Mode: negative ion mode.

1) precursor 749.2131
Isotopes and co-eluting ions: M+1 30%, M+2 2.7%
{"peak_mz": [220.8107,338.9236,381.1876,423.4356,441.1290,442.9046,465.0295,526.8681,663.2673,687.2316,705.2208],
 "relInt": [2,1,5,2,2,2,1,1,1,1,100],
 "ion": ["","","C15H29N2O9-","","","","","","","","C24H42N4O18P- (CO2 lost)"]}
Best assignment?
C25H42N4O20P- fits the precursor and fragments; [M-H]- of C25H43N4O20P. Structure not assigned. Elutes at 37.2 min. Energy setting: 35.

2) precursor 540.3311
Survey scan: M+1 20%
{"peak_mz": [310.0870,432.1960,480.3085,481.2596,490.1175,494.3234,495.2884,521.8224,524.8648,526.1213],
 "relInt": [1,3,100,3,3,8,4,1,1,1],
 "ion": ["","","C23H47NO7P- (C2H4O2 lost)","","","C24H49NO7P- (CH2O2 lost)","","","",""]}
What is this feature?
The ion is C25H51NO9P-. Estimated probability 0.93. Elutes at 89.3 min. Energy setting: 35.

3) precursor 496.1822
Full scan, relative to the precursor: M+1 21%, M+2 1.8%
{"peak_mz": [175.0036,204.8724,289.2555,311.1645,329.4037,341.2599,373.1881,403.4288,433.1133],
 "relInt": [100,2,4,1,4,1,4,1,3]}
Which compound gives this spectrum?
The ion is best explained as C23H30NO11-. Elutes at 76.0 min. Energy setting: 35.

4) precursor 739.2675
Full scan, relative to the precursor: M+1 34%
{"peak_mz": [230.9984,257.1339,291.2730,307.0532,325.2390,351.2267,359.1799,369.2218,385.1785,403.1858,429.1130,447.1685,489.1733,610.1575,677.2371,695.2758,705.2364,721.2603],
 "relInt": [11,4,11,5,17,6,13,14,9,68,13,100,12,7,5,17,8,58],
 "ion": ["C4H12BrN2O4-","","","","","C20H29F2N2O-","","C27H29O-","","","","","","C36H31BrF2NO- (C2H15N3O3 lost)","C37H43BrFN2O4- (CH3FN2 lost)","C37H46BrF2N4O2- (CO2 lost)","","C38H44BrF2N4O3- (H2O lost)"]}
What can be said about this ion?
Formula C38H47BrF2N4O4 ([M-H]-), rings plus double bonds: 16. No structure assigned. Elutes at 63.3 min. Energy setting: 35.

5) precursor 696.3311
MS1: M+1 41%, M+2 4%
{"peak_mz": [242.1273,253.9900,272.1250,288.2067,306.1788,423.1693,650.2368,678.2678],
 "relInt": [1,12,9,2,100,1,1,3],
 "ion": ["","","C11H18N3O5-","","C11H24N5O5-","","",""]}
Identity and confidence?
Formula C38H44FN7O5 ([M-H]-), rings plus double bonds: 20. No structure assigned. Elutes at 75.1 min. Energy setting: 35.

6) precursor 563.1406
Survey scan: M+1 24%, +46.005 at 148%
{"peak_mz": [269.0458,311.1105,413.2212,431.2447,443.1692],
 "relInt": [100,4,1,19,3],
 "ion": ["C15H9O5-","","","",""]}
What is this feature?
The ion is C26H27O14-. Estimated probability 0.93. Elutes at 47.1 min. Energy setting: 35.

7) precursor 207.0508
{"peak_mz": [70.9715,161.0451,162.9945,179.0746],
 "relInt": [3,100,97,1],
 "ion": ["","C6H9O5- (CH2O2 lost)","",""]}
Which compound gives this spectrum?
The ion is C7H11O7-. Estimated probability 1.00. Elutes at 6.8 min. Energy setting: 35.

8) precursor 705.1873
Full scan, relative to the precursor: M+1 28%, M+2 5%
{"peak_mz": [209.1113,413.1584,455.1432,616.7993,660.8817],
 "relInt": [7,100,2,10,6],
 "ion": ["C8H15F2N2O2-","","","",""]}
Best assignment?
Formula only (level 4): C28H33F3N4O14, [M-H]-. Elutes at 44.9 min. Energy setting: 35.

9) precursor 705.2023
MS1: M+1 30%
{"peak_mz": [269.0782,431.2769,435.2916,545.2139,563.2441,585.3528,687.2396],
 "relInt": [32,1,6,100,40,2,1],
 "ion": ["","","","C30H32F3O6- (C6H9Br lost)","C34H34F3O4- (C2H7BrO2 lost)","",""]}
Which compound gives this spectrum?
The ion is best explained as C36H41BrF3O6-. Elutes at 50.4 min. Energy setting: 35.

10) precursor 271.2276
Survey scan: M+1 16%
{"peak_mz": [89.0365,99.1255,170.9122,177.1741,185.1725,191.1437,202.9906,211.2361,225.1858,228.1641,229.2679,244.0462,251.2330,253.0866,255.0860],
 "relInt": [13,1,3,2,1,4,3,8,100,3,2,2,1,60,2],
 "ion": ["","","","","","","","","C14H25O2- (C2H6O lost)","","","","","",""]}
Annotation?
The ion is C16H31O3-. Estimated probability 0.92. Elutes at 96.2 min. Energy setting: 35.

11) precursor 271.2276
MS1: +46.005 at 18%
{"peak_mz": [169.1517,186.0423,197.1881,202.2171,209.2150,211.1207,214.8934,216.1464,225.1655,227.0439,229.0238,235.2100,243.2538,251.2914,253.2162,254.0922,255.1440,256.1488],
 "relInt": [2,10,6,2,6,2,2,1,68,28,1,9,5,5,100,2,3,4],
 "ion": ["","","","","","","","","","","","","","","C16H29O2- (H2O lost)","","",""]}
What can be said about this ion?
The ion is C16H31O3-. Estimated probability 0.91. Elutes at 86.7 min. Energy setting: 35.
Possible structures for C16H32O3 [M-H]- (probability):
- Hexadecanoic acid, 8-hydroxy-, (S)-, CCCCCCCCC(O)CCCCCCC(=O)O 8%
- Jalapinolic acid, CCCCCC(O)CCCCCCCCCC(=O)O 6%
- 6-hydroxyhexadecanoic acid, CCCCCCCCCCC(O)CCCCC(=O)O 5%
- 7-hydroxyhexadecanoic acid, CCCCCCCCCC(O)CCCCCC(=O)O 5%
- 10-hydroxypalmitic acid, CCCCCCC(O)CCCCCCCCC(=O)O 4%
- other 72%

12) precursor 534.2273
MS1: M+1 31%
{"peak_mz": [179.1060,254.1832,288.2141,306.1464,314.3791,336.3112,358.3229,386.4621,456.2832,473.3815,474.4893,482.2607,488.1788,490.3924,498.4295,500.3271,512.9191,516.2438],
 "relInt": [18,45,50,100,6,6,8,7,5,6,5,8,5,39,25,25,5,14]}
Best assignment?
Unassigned. Elutes at 67.0 min. Energy setting: 35.

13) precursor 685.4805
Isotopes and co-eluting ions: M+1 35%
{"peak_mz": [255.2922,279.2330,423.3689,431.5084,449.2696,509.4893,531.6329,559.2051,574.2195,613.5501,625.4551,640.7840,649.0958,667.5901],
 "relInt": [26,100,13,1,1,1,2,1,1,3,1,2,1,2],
 "ion": ["","C18H31O2-","","","","","","","","","","","",""]}
What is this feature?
Likely formula C38H71O8P ([M-H]-, ion C38H70O8P-). Estimated probability 0.90. Elutes at 102.0 min. Energy setting: 35.

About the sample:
Listed for the study as a whole: Petroselinum crispum, blank sample
Mass spectrometer: LTQ-FT (Thermo Fisher Scientific)
Sample metadata: tissue: root; organism: Petroselinum crispum; cultivar: Paramount; treatment: cultivation shelf grown
Project: LC-MS analysis of parsley
Accession: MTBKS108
